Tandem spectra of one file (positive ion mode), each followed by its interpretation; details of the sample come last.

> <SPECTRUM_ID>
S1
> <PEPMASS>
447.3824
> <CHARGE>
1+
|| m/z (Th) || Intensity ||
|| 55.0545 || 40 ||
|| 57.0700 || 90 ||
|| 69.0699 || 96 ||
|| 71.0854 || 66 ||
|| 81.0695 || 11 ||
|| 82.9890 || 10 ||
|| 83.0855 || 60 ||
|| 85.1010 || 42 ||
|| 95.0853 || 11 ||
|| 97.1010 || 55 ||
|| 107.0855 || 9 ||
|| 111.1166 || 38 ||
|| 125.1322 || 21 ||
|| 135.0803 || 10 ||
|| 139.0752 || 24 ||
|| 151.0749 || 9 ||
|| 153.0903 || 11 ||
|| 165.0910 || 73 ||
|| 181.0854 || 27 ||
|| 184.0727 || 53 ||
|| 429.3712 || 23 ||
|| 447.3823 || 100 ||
The ion is best explained as C29H51O3+. Retention time: 241 s.
Assigned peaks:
  55.0545: C4H7+
  57.0700: C4H9+
  69.0699: C5H9+
  71.0854: C5H11+
  81.0695: C6H9+
  83.0855: C6H11+
  85.1010: C6H13+
  95.0853: C7H11+
  97.1010: C7H13+
  107.0855: C8H11+
  111.1166: C8H15+
  125.1322: C9H17+
  135.0803: C9H11O+
  139.0752: C8H11O2+
  151.0749: C9H11O2+
  153.0903: C9H13O2+
  165.0910: C10H13O2+
  181.0854: C10H13O3+
  429.3712: C29H49O2+ loss of H2O
  447.3823: C29H51O3+ (precursor)

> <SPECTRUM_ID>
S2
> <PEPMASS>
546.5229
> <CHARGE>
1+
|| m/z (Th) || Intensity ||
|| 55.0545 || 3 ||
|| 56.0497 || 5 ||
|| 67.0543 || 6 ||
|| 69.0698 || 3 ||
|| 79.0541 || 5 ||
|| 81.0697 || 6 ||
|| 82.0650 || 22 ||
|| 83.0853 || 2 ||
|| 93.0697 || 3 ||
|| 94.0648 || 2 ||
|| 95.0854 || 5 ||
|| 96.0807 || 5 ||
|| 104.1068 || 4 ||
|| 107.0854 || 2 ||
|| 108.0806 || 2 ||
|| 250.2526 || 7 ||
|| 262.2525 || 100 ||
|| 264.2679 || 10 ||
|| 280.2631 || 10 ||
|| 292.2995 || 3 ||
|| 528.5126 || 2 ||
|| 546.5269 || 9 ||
The ion is C36H68NO2+. Retention time: 244 s.
Assigned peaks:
  56.0497: C3H6N+
  67.0543: C5H7+
  79.0541: C6H7+
  81.0697: C6H9+
  82.0650: C5H8N+
  95.0854: C7H11+
  96.0807: C6H10N+
  104.1068: C5H14NO+
  250.2526: C17H32N+
  262.2525: C18H32N+
  264.2679: C18H34N+
  280.2631: C18H34NO+
  546.5269: C36H68NO2+ (precursor)

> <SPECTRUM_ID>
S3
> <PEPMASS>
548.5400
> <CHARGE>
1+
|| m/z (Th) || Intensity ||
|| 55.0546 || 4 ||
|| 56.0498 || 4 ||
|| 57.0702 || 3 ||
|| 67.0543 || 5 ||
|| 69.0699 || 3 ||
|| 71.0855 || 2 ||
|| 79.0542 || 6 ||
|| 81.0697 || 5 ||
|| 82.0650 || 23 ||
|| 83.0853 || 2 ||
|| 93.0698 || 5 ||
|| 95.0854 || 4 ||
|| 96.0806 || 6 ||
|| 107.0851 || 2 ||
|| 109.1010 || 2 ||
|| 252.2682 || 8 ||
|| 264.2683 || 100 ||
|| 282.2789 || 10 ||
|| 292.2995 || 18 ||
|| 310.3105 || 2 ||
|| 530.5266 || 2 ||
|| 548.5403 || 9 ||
Level 3: Cer 18:1;O2/18:0 | C36H71NO3 | [M+H-H2O]+. Double-bond positions are not determined. Retention time: 261 s.
Assigned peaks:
  56.0498: C3H6N+
  67.0543: C5H7+
  79.0542: C6H7+
  81.0697: C6H9+
  82.0650: C5H8N+
  93.0698: C7H9+
  96.0806: C6H10N+
  252.2682: C17H34N+
  264.2683: C18H34N+
  282.2789: C18H36NO+
  292.2995: C20H38N+
  548.5403: C36H70NO2+ (precursor)

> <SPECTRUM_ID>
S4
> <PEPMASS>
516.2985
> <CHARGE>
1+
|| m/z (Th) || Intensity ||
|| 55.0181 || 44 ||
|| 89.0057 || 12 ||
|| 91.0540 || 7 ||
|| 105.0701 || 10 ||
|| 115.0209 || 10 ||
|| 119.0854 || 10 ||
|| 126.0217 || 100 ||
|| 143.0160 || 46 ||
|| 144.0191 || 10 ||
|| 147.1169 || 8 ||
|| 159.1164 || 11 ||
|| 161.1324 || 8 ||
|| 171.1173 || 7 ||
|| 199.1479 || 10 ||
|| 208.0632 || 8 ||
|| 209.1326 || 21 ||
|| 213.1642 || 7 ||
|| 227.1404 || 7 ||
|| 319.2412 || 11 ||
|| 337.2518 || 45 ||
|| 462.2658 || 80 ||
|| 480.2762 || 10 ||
[M+H]+ of C26H45NO7S. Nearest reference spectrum Taurocholic acid, CC(CCC(=O)NCCS(=O)(=O)O)C1CCC2C3C(O)CC4CC(O)CCC4(C)C3CC(O)C12C; the fit is partial, so an isomer is as likely. Ambiguous: taurohyocholic acid (CC(CCC(=O)NCCS(=O)(=O)O)C1CCC2C3C(O)C(O)C4CC(O)CCC4(C)C3CCC12C) fits too. Class: Lipids and lipid-like molecules / Steroids and steroid derivatives. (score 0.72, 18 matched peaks). Retention time: 268 s.
Assigned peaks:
  119.0854: C9H11+
  126.0217: C2H8NO3S+
  147.1169: C11H15+
  159.1164: C12H15+
  161.1324: C12H17+
  171.1173: C13H15+
  199.1479: C15H19+
  208.0632: C7H14NO4S+
  209.1326: C16H17+
  213.1642: C16H21+
  319.2412: C24H31+
  337.2518: C24H33O+
  462.2658: C26H40NO4S+ loss of 3 H2O
  480.2762: C26H42NO5S+ loss of 2 H2O

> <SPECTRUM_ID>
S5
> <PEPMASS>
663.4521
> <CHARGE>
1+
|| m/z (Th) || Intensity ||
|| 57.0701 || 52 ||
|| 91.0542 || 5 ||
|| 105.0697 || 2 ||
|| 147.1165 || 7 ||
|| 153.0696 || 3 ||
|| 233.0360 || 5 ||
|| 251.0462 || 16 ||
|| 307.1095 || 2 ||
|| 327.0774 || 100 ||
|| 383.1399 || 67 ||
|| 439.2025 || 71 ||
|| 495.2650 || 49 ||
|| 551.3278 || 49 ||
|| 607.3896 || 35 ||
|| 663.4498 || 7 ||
No annotation. Retention time: 278 s.

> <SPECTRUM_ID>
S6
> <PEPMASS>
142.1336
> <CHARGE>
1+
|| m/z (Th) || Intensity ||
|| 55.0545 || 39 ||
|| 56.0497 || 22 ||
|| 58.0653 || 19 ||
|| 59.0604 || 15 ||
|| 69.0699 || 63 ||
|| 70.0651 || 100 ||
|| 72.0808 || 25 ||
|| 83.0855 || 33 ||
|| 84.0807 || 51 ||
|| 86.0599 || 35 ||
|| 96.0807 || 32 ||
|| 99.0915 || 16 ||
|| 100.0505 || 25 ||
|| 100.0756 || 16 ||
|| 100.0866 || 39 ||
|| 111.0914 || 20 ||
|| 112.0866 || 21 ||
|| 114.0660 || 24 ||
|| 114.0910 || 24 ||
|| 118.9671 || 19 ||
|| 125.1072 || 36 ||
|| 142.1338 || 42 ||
The ion is C7H16N3+. Retention time: 284 s.
Assigned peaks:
  55.0545: C4H7+ loss of C3H9N3
  56.0497: C3H6N+ loss of C4H10N2
  58.0653: C3H8N+ loss of C4H8N2
  59.0604: C2H7N2+ loss of C5H9N
  69.0699: C5H9+ loss of C2H7N3
  70.0651: C4H8N+ loss of C3H8N2
  72.0808: C4H10N+ loss of C3H6N2
  83.0855: C6H11+ loss of CH5N3
  84.0807: C5H10N+ loss of C2H6N2
  96.0807: C6H10N+ loss of CH6N2
  99.0915: C5H11N2+ loss of C2H5N
  100.0866: C4H10N3+ loss of C3H6
  111.0914: C6H11N2+ loss of CH5N
  112.0866: C5H10N3+ loss of C2H6
  125.1072: C7H13N2+ loss of NH3
  142.1338: C7H16N3+ (precursor)

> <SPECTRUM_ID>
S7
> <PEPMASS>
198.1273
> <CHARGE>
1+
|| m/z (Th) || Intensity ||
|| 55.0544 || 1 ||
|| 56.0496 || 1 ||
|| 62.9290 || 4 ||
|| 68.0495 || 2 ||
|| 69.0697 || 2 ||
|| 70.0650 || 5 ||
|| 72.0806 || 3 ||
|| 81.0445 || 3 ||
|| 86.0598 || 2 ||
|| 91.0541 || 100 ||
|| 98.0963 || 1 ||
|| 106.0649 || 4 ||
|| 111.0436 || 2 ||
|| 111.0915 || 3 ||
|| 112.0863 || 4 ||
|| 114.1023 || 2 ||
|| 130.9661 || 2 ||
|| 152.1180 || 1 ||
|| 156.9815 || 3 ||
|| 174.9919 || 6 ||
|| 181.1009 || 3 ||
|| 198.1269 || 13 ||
The ion is C14H16N+. Likely class: Benzene and substituted derivatives. Retention time: 309 s.
Assigned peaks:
  70.0650: C4H8N+
  91.0541: C7H7+
  106.0649: C7H8N+ loss of C7H8
  198.1269: C14H16N+ (precursor)

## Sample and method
Species: Mus musculus
Mass spectrometer: Q Exactive
Preparation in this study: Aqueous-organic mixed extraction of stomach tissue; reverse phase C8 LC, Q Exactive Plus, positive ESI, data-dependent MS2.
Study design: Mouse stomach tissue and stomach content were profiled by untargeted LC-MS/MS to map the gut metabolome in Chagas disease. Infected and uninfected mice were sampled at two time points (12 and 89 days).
Material: stomach tissue
Stomach position: middle
Time: 12 days
Method: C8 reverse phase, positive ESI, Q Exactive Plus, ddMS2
Health: uninfected
Data set: Mice GIMap Stomach Positive
